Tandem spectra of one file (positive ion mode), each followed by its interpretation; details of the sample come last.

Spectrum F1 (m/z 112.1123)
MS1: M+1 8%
67.0550	7	C5H7+ (loss of C2H7N)
93.0703	2
95.0860	64	C7H11+ (loss of NH3)
112.1124	100	C7H14N+ precursor
The ion is C7H14N+. Confidence 1.00. Observed at 2 s. Collision energy 35.

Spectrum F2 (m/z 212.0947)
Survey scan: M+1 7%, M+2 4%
58.0659	1	C3H8N+
72.0814	4	C4H10N+
90.0918	12	C4H12NO+
123.0112	8	C3H7O3S+ (loss of C4H11NO)
164.0372	1	C5H10NO3S+ (loss of C2H8O)
168.0688	4	C5H14NO3S+ (loss of C2H4O)
212.0950	100	C7H18NO4S+ precursor
The ion is C7H18NO4S+. Confidence 1.00. Observed at 4 s. Collision energy 35.

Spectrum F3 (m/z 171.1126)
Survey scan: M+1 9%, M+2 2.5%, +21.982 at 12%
72.0451	7	C3H6NO+ (loss of C5H9NO)
83.0861	4	C6H11+ (loss of C2H4N2O2)
89.0715	12	C3H9N2O+ (loss of C5H6O)
108.0809	1
114.0914	6	C6H12NO+ (loss of C2H3NO)
125.1075	54	C7H13N2+ (loss of CH2O2)
126.0914	7	C7H12NO+ (loss of CH3NO)
142.0861	4	C7H12NO2+ (loss of CH3N)
143.1183	1
153.1023	2
154.0861	6	C8H12NO2+ (loss of NH3)
171.1127	100	C8H15N2O2+ precursor
The ion is C8H15N2O2+. Confidence 0.99. Observed at 5 s. Collision energy 35.

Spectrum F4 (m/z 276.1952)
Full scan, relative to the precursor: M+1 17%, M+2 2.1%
57.0706	9	C4H9+
161.0968	5	C11H13O+
177.1277	7	C12H17O+ (loss of C5H9NO)
217.1590	5	C15H21O+ (loss of C2H5NO)
233.1902	17	C16H25O+ (loss of HNCO)
234.1613	3
234.1853	100	C15H24NO+ (loss of C2H2O)
234.2092	3
The ion is C17H26NO2+. Confidence 0.93. Observed at 8 s. Collision energy 35.
Ranked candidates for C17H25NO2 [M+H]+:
CC(C)(C)c1cc(C2CC(=O)N2)cc(C(C)(C)C)c1O (in silico) 0.10
3-(3,5-ditert-butyl-2-hydroxyphenyl)prop-2-enamide, CC(C)(C)c1cc(C=CC(N)=O)c(O)c(C(C)(C)C)c1 0.03
not listed 0.87

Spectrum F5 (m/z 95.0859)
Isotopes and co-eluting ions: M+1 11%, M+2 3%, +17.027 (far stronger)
54.0346	2
55.0549	3	C4H7+ (loss of C3H4)
65.0392	2
67.0549	54	C5H7+ (loss of C2H4)
68.0501	16
93.0704	11
95.0860	100	C7H11+ precursor
The ion is C7H11+. Confidence 0.99. Observed at 8 s. Collision energy 35.

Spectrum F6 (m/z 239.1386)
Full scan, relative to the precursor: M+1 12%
88.0399	3
88.9842	3
150.1278	3
164.1071	5	C10H14NO+ (loss of C2H5NO2)
165.1383	19	C10H17N2+ (loss of C2H2O3)
166.1223	3
176.1071	8	C11H14NO+ (loss of CH5NO2)
193.1336	100	C11H17N2O+ (loss of CH2O2)
194.1181	4	C11H16NO2+ (loss of CH3NO)
210.9658	3
212.1280	24	C11H18NO3+ (loss of HCN)
221.1289	5	C12H17N2O2+ (loss of H2O)
221.1572	3
239.1385	25	C12H19N2O3+ precursor
The ion is C12H19N2O3+. Likely class: Carboxylic acids and derivatives. Confidence 0.98. Observed at 11 s. Collision energy 35.
Ranked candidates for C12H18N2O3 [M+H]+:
O=C(O)C1C2CNCC(C2)C2CCCC(=O)N21 0.04
2-amino-6-(2-formyl-5-methylpyrrol-1-yl)hexanoic acid, Cc1ccc(C=O)n1CCCCC(N)C(=O)O (in silico) 0.04
O=C(O)C1CC2(CN1)CC1(CCCC1)NC2=O 0.03
not listed 0.89

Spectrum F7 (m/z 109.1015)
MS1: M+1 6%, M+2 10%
67.0549	69	C5H7+ (loss of C3H6)
81.0705	23	C6H9+ (loss of C2H4)
109.1015	100	C8H13+ precursor
The ion is C8H13+. Confidence 1.00. Observed at 21 s. Collision energy 35.

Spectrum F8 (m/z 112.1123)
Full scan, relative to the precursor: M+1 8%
67.0549	6	C5H7+ (loss of C2H7N)
93.0705	2
95.0611	1
95.0860	61	C7H11+ (loss of NH3)
112.1124	100	C7H14N+ precursor
The ion is C7H14N+. Confidence 1.00. Observed at 25 s. Collision energy 35.

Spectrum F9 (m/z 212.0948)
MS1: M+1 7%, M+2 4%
58.0654	1	C3H8N+
59.0497	1	C3H7O+
72.0814	5	C4H10N+
90.0918	12	C4H12NO+
123.0112	8	C3H7O3S+ (loss of C4H11NO)
141.0215	1	C3H9O4S+ (loss of C4H9N)
164.0374	1	C5H10NO3S+ (loss of C2H8O)
168.0689	5	C5H14NO3S+ (loss of C2H4O)
212.0951	100	C7H18NO4S+ precursor
The ion is C7H18NO4S+. Confidence 1.00. Observed at 28 s. Collision energy 35.

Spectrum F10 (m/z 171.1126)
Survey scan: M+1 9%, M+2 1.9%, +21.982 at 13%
69.0705	1
72.0450	9	C3H6NO+ (loss of C5H9NO)
83.0862	3	C6H11+ (loss of C2H4N2O2)
89.0715	13	C3H9N2O+ (loss of C5H6O)
108.0809	3	C7H10N+ (loss of CH5NO2)
114.0917	6	C6H12NO+ (loss of C2H3NO)
125.1075	49	C7H13N2+ (loss of CH2O2)
126.0915	7	C7H12NO+ (loss of CH3NO)
142.0862	5	C7H12NO2+ (loss of CH3N)
143.1176	1
153.1023	2	C8H13N2O+ (loss of H2O)
154.0862	6	C8H12NO2+ (loss of NH3)
171.1128	100	C8H15N2O2+ precursor
The ion is C8H15N2O2+. Confidence 0.99. Observed at 28 s. Collision energy 35.

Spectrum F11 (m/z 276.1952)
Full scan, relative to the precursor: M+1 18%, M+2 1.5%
57.0707	7	C4H9+
161.0959	5	C11H13O+
177.1274	8	C12H17O+ (loss of C5H9NO)
217.1579	3
233.1901	17	C16H25O+ (loss of HNCO)
234.1853	100	C15H24NO+ (loss of C2H2O)
The ion is C17H26NO2+. Confidence 0.99. Observed at 31 s. Collision energy 35.

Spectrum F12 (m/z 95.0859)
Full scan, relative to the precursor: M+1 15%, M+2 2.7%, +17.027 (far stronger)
54.0345	2
55.0550	4	C4H7+ (loss of C3H4)
67.0549	59	C5H7+ (loss of C2H4)
68.0502	16
93.0704	13
95.0859	100	C7H11+ precursor
The ion is C7H11+. Confidence 0.99. Observed at 31 s. Collision energy 35.

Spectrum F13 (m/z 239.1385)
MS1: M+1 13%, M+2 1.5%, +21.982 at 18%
56.0502	4
88.0402	4	C3H6NO2+
89.0602	4
91.0546	2
121.8906	2
136.9156	2
148.1117	5	C10H14N+ (loss of C2H5NO3)
149.0951	3
164.1077	4
165.1387	20	C10H17N2+ (loss of C2H2O3)
166.1231	6	C10H16NO+ (loss of C2H3NO2)
168.0934	3
176.1072	5	C11H14NO+ (loss of CH5NO2)
193.1337	100	C11H17N2O+ (loss of CH2O2)
212.1284	20	C11H18NO3+ (loss of HCN)
221.1283	4	C12H17N2O2+ (loss of H2O)
239.1389	22	C12H19N2O3+ precursor
The ion is C12H19N2O3+. Confidence 0.98. Observed at 34 s. Collision energy 35.
Ranked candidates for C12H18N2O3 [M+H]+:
O=C(O)C1C2CNCC(C2)C2CCCC(=O)N21 0.04
2-amino-6-(2-formyl-5-methylpyrrol-1-yl)hexanoic acid, Cc1ccc(C=O)n1CCCCC(N)C(=O)O (in silico) 0.04
O=C(O)C1CC2(CN1)CC1(CCCC1)NC2=O 0.03
not listed 0.89

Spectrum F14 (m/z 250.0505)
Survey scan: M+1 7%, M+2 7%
77.0998	36
101.0575	29
114.9678	34
160.9677	100	C3H6KO3S+ (loss of C4H11NO)
250.0506	58	C7H17KNO4S+ precursor
The ion is C7H17KNO4S+. Another ion of the same compound would help confirm this. Confidence 0.96. Observed at 34 s. Collision energy 35.

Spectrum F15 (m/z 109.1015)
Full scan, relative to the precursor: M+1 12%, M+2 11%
67.0550	93	C5H7+ (loss of C3H6)
81.0705	41	C6H9+ (loss of C2H4)
109.1014	100	C8H13+ precursor
The ion is C8H13+. Confidence 1.00. Observed at 44 s. Collision energy 35.

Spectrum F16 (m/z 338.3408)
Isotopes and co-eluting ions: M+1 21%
57.0706	35	C4H9+
57.8963	29
69.0705	69	C5H9+
71.0863	42	C5H11+
83.0860	81	C6H11+
95.0861	63	C7H11+
97.0655	36	C6H9O+
97.1017	100	C7H13+
111.1171	52	C8H15+
The ion is C22H44NO+. Confidence 1.00. Observed at 64 s. Collision energy 35.

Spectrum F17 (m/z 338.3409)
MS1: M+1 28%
57.0705	41	C4H9+
61.9321	32
67.0548	37	C5H7+
69.0706	95	C5H9+
71.0861	32	C5H11+
81.0704	51	C6H9+
83.0861	88	C6H11+
85.1018	44	C6H13+
85.9097	32
95.0861	38	C7H11+
97.0653	39	C6H9O+
97.1016	100	C7H13+
110.0774	34
111.0804	37	C7H11O+
111.1173	62	C8H15+
135.1169	38	C10H15+
152.1692	34
237.7485	42
239.2414	32
253.7855	40
The ion is C22H44NO+. Confidence 0.99. Observed at 87 s. Collision energy 35.

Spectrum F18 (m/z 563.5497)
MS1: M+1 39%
57.0706	15	C4H9+
67.0549	18	C5H7+
69.0705	77	C5H9+
71.0862	34	C5H11+
81.0705	49	C6H9+
83.0861	100	C6H11+
85.1017	19	C6H13+
86.0606	16	C4H8NO+
93.0703	18	C7H9+
95.0859	58	C7H11+
97.0652	25	C6H9O+
97.1016	98	C7H13+
100.0761	38	C5H10NO+
107.0858	24	C8H11+
109.1015	37	C8H13+
111.0807	32	C7H11O+
111.1171	50	C8H15+
114.0916	40	C6H12NO+
121.1013	40	C9H13+
123.1169	17	C9H15+
125.0963	24	C8H13O+
128.1071	27	C7H14NO+
135.1168	48	C10H15+
149.1324	33	C11H17+
163.1481	18	C12H19+
247.2418	37	C18H31+
265.2523	20	C18H33O+
282.2787	30	C18H36NO+
The ion is C36H71N2O2+. Confidence 1.00. Observed at 103 s. Collision energy 35.

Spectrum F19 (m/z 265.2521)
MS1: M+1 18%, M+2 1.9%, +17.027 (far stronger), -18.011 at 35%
57.0707	11	C4H9+
67.0550	30	C5H7+
69.0706	97	C5H9+
71.0499	7	C4H7O+
71.0863	22	C5H11+
79.0550	11	C6H7+
81.0705	67	C6H9+
83.0861	100	C6H11+
85.0655	9	C5H9O+
85.1017	12	C6H13+
93.0704	27	C7H9+
95.0860	84	C7H11+
97.0653	18	C6H9O+
97.1017	96	C7H13+
107.0860	26	C8H11+
109.1016	48	C8H13+
111.0808	21	C7H11O+
111.1171	34	C8H15+
121.1014	45	C9H13+
123.1169	20	C9H15+
125.0964	10	C8H13O+
135.1169	46	C10H15+
137.1327	7	C10H17+
139.1122	6	C9H15O+
149.1326	27	C11H17+
163.1485	12	C12H19+
247.2419	21	C18H31+ (loss of H2O)
265.2526	30	C18H33O+ precursor
The ion is C18H33O+. Likely class: Fatty Acyls. Confidence 1.00. Observed at 106 s. Collision energy 35.

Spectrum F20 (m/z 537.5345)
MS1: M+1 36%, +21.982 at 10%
57.0706	2
69.0706	8	C5H9+
71.0863	4	C5H11+
81.0705	4	C6H9+
83.0861	10	C6H11+
85.1018	2
88.0763	3
95.0861	5	C7H11+
97.0654	3
97.1017	9	C7H13+
100.0761	4
102.0918	2
107.0859	2
109.1016	3
111.0809	2
111.1171	4	C8H15+
114.0917	3
121.1015	4
123.1171	2
128.1072	2
135.1168	5	C10H15+
149.1325	4
247.2420	4
256.2635	100	C16H34NO+
265.2526	2
282.2797	4
297.2906	5	C18H37N2O+
The ion is C34H69N2O2+. Likely class: Fatty Acyls. Confidence 0.90. Observed at 109 s. Collision energy 35.

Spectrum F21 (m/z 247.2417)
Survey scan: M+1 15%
57.0705	4
67.0549	26	C5H7+
69.0705	18	C5H9+
71.0864	7	C5H11+
79.0548	24	C6H7+
81.0705	48	C6H9+
83.0862	19	C6H11+
91.0545	4	C7H7+
93.0704	59	C7H9+
95.0860	60	C7H11+
97.1017	11	C7H13+
107.0859	58	C8H11+
109.1015	31	C8H13+
111.1171	4
121.1014	91	C9H13+
123.1170	13	C9H15+
135.1169	100	C10H15+
137.1323	5	C10H17+
149.1325	56	C11H17+ (loss of C7H14)
151.1485	7	C11H19+ (loss of C7H12)
163.1482	26	C12H19+ (loss of C6H12)
165.1637	7	C12H21+ (loss of C6H10)
177.1639	15	C13H21+ (loss of C5H10)
179.1791	3
191.1796	12	C14H23+ (loss of C4H8)
205.1954	5	C15H25+ (loss of C3H6)
247.2421	52	C18H31+ precursor
The ion is C18H31+. Confidence 1.00. Observed at 109 s. Collision energy 35.

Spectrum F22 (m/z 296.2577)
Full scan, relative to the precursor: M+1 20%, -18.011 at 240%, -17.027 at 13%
57.0708	30	C4H9+
67.0550	54	C5H7+
69.0706	58	C5H9+
71.0863	49	C5H11+
79.0549	17	C6H7+
81.0705	90	C6H9+
83.0861	47	C6H11+
93.0705	41	C7H9+
95.0861	100	C7H11+
97.0653	18	C6H9O+
97.1019	28	C7H13+
99.0810	18	C6H11O+
107.0860	42	C8H11+
109.1015	64	C8H13+
113.0964	14	C7H13O+
121.1013	53	C9H13+
123.1170	29	C9H15+
127.1119	28	C8H15O+
135.1171	49	C10H15+
137.1328	15	C10H17+
147.1169	19	C11H15+
149.1327	23	C11H17+
153.1275	34	C10H17O+
163.1485	13	C12H19+
169.1225	15	C10H17O2+
243.2113	14	C18H27+ (loss of 2 H2O + NH3)
261.2207	15	C18H29O+ (loss of H2O + NH3)
279.2318	14	C18H31O2+ (loss of NH3)
The ion is C18H34NO2+. Confidence 1.00. Observed at 112 s. Collision energy 35.

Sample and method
Organism or sample type: Mus musculus
Mass spectrometer: Thermo Q Exactive Orbitrap
Preparation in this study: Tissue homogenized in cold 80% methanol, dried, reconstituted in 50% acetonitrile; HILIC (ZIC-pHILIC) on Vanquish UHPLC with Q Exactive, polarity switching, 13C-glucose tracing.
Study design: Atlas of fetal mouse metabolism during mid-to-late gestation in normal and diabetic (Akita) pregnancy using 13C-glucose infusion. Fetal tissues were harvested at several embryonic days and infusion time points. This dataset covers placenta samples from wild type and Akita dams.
Run details: genotype: wild type; method: HILIC, polarity switching, 13C-glucose tracing; material: placenta; chromatography: HILIC; SeQuant ZIC-HILIC (150 x 2.1mm,5um)
Title: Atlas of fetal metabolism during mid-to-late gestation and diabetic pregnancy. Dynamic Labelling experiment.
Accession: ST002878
